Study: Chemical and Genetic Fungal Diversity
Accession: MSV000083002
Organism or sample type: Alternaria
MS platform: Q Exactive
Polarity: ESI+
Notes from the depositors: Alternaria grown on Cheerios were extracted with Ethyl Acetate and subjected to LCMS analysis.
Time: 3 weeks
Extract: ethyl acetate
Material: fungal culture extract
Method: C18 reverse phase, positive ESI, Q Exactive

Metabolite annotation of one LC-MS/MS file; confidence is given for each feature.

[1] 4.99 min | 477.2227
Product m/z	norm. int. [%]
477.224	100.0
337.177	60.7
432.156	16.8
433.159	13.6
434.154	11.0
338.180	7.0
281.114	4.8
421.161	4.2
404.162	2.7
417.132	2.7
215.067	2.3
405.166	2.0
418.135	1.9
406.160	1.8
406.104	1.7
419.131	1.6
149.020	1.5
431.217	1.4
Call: Ion formula C27H34NaO6+; adduct and structure open. This ion alone may not settle the call.
Peak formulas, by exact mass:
  477.224 C27H34NaO6+ (precursor)
  421.161 C23H26NaO6+ (loss of C4H8)
  337.177 C20H26NaO3+
  281.114 C16H18NaO3+

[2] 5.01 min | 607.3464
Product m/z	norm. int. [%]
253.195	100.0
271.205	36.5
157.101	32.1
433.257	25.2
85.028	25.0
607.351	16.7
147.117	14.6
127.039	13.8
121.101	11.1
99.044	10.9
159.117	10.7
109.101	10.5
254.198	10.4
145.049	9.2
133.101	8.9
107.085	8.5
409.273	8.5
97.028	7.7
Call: C33H51O10+; most likely C33H50O10 as [M+H]+. No structure assigned. Likely class: Steroids and steroid derivatives.
Peak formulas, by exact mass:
  607.351 C33H51O10+ (precursor)
  433.257 C25H37O6+
  409.273 C27H37O3+
  271.205 C19H27O+
  253.195 C19H25+
  159.117 C12H15+
  157.101 C12H13+
  147.117 C11H15+
  145.049 C6H9O4+
  127.039 C6H7O3+
  109.101 C8H13+
  107.085 C8H11+
  99.044 C5H7O2+
  97.028 C5H5O2+
  85.028 C4H5O2+

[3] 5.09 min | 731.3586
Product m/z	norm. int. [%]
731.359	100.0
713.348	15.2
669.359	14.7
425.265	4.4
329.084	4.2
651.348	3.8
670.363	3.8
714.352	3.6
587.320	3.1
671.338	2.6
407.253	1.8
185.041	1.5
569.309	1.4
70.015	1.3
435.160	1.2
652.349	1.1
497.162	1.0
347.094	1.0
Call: C37H56NaO13+; most likely C37H56O13 as [M+Na]+. No structure assigned.
Peak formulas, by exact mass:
  731.359 C37H56NaO13+ (precursor)
  713.348 C37H54NaO12+ (loss of H2O)
  671.338 C35H52NaO11+ (loss of C2H4O2)
  669.359 C36H54NaO10+ (loss of CH2O3)
  651.348 C36H52NaO9+ (loss of CH4O4)
  497.162 C21H30NaO12+
  435.160 C20H28NaO9+
  425.265 C25H38NaO4+
  407.253 C25H36NaO3+
  347.094 C12H20NaO10+
  329.084 C12H18NaO9+
  185.041 C6H10NaO5+

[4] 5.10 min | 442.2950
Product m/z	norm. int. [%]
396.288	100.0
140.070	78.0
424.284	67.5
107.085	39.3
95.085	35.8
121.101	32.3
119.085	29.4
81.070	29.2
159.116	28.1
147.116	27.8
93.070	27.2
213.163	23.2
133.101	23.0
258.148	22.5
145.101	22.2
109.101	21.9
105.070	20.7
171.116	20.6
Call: Ion formula C27H40NO4+; adduct and structure open.
Peak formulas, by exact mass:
  424.284 C27H38NO3+ (loss of H2O)
  396.288 C26H38NO2+ (loss of CH2O2)
  258.148 C16H20NO2+
  213.163 C16H21+
  171.116 C13H15+
  159.116 C12H15+
  147.116 C11H15+
  145.101 C11H13+
  140.070 C7H10NO2+
  119.085 C9H11+
  109.101 C8H13+
  107.085 C8H11+
  105.070 C8H9+
  95.085 C7H11+
  93.070 C7H9+
  81.070 C6H9+

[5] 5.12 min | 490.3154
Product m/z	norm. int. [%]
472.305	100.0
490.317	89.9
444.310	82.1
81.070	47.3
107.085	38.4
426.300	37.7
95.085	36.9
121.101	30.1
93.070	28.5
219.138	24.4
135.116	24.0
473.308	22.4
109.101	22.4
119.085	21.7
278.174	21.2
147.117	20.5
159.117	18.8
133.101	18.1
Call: Ion formula C28H44NO6+; adduct and structure open.
Peak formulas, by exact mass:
  490.317 C28H44NO6+ (precursor)
  472.305 C28H42NO5+ (loss of H2O)
  444.310 C27H42NO4+ (loss of CH2O2)
  426.300 C27H40NO3+ (loss of CH2O2 + H2O)
  278.174 C16H24NO3+
  219.138 C14H19O2+
  159.117 C12H15+
  147.117 C11H15+
  135.116 C10H15+
  119.085 C9H11+
  109.101 C8H13+
  107.085 C8H11+
  95.085 C7H11+
  93.070 C7H9+
  81.070 C6H9+

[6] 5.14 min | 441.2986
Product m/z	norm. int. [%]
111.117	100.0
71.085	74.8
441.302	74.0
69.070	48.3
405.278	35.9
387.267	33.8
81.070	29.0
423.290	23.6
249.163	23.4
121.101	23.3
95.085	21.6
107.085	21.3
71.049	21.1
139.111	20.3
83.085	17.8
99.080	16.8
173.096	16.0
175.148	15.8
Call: Unknown.

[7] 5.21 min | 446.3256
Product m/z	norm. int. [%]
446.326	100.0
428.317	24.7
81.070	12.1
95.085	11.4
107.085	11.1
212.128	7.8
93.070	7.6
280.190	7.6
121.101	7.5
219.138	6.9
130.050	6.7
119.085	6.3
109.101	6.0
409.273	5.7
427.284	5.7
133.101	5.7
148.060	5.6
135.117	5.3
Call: Ion formula C27H44NO4+; adduct and structure open.
Peak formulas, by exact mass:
  446.326 C27H44NO4+ (precursor)
  428.317 C27H42NO3+ (loss of H2O)
  280.190 C16H26NO3+
  219.138 C14H19O2+
  212.128 C11H18NO3+
  148.060 C5H10NO4+
  135.117 C10H15+
  130.050 C5H8NO3+
  119.085 C9H11+
  109.101 C8H13+
  107.085 C8H11+
  95.085 C7H11+
  93.070 C7H9+
  81.070 C6H9+

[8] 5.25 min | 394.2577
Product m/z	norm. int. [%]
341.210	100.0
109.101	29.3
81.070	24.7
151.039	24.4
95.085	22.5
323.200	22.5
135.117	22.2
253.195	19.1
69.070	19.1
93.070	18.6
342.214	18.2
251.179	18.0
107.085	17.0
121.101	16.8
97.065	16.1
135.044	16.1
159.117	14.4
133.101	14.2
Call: C22H36NO5+; most likely C22H32O5 as [M+NH4]+. No structure assigned.
Peak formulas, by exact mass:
  341.210 C22H29O3+ (loss of 2 H2O + NH3)
  323.200 C22H27O2+ (loss of H9NO3)
  253.195 C19H25+
  251.179 C19H23+
  159.117 C12H15+
  151.039 C8H7O3+
  135.117 C10H15+
  135.044 C8H7O2+
  109.101 C8H13+
  107.085 C8H11+
  97.065 C6H9O+
  95.085 C7H11+
  93.070 C7H9+
  81.070 C6H9+
  69.070 C5H9+
